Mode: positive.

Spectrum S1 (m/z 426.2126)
391.1771 100 C21H27O7+ (loss of H2O + NH3)
137.0963 68 C9H13O+
345.1717 58
409.1886 52
109.1014 46 C8H13+
373.1660 45 C21H25O6+ (loss of 2 H2O + NH3)
170.1177 45 C9H16NO2+
95.0857 44 C7H11+
107.0857 44 C8H11+
81.0701 40 C6H9+
Ion formula C21H32NO8+; adduct and structure open. Estimated probability 1.00. Eluted at 405 s.

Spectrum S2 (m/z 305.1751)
305.1753 100 precursor
287.1647 72 C18H23O3+ (loss of H2O)
245.1537 34 C16H21O2+ (loss of C2H4O2)
269.1540 32 C18H21O2+ (loss of 2 H2O)
227.1431 30 C16H19O+ (loss of C2H6O3)
109.0650 27 C7H9O+
157.1013 27 C12H13+
259.1692 27 C17H23O2+ (loss of CH2O2)
119.0856 24 C9H11+
189.0913 24 C12H13O2+
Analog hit: parthenolide | C=C1C(=O)OC2C1CCC(C)=CCCC1(C)OC21 | [M+H]+ | delta +56.0262 | +C3H4O. 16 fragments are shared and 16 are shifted. Formula C18H24O4, [M+H]+. The scaffold is a hypothesis. Eluted at 406 s.

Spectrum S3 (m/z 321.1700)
321.1697 100 precursor
303.1593 70 C18H23O4+ (loss of H2O)
285.1490 48 C18H21O3+ (loss of 2 H2O)
257.1540 47 C17H21O2+ (loss of CH2O2 + H2O)
243.1382 40 C16H19O2+ (loss of C2H6O3)
123.0806 36 C8H11O+
261.1490 35 C16H21O3+ (loss of C2H4O2)
275.1646 33 C17H23O3+ (loss of CH2O2)
201.1277 31 C14H17O+
145.1014 29
Ion formula C18H25O5+; adduct and structure open. Estimated probability 1.00. Eluted at 407 s.

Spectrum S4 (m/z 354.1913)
319.1540 100 C18H23O5+ (loss of H2O + NH3)
337.1646 93 C18H25O6+ (loss of NH3)
291.1594 59 C17H23O4+ (loss of CH5NO2)
273.1487 54 C17H21O3+ (loss of CH7NO3)
301.1437 43 C18H21O4+ (loss of 2 H2O + NH3)
319.1907 34
301.1799 28
245.1540 27 C16H21O2+
273.1843 20
259.1331 20 C16H19O3+ (loss of C2H9NO3)
Likely formula C18H24O6 ([M+NH4]+, ion C18H28NO6+). Estimated probability 0.97. Eluted at 407 s.

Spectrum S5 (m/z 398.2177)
99.0442 100 C5H7O2+
363.1813 45 C20H27O6+ (loss of H2O + NH3)
89.0599 40 C4H9O2+
345.1705 32 C20H25O5+ (loss of 2 H2O + NH3)
317.1758 24 C19H25O4+ (loss of CH7NO3)
133.0861 23
381.1920 22 C20H29O7+ (loss of NH3)
363.1433 18
335.1863 15 C19H27O5+ (loss of CH5NO2)
303.1599 15 C18H23O4+ (loss of C2H9NO3)
Likely formula C20H28O7 ([M+NH4]+, ion C20H32NO7+). Estimated probability 0.98. Eluted at 408 s.

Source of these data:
Source given for the study: Ocean Environmental Samples
Instrument: Q Exactive
This injection: method: Q Exactive
Data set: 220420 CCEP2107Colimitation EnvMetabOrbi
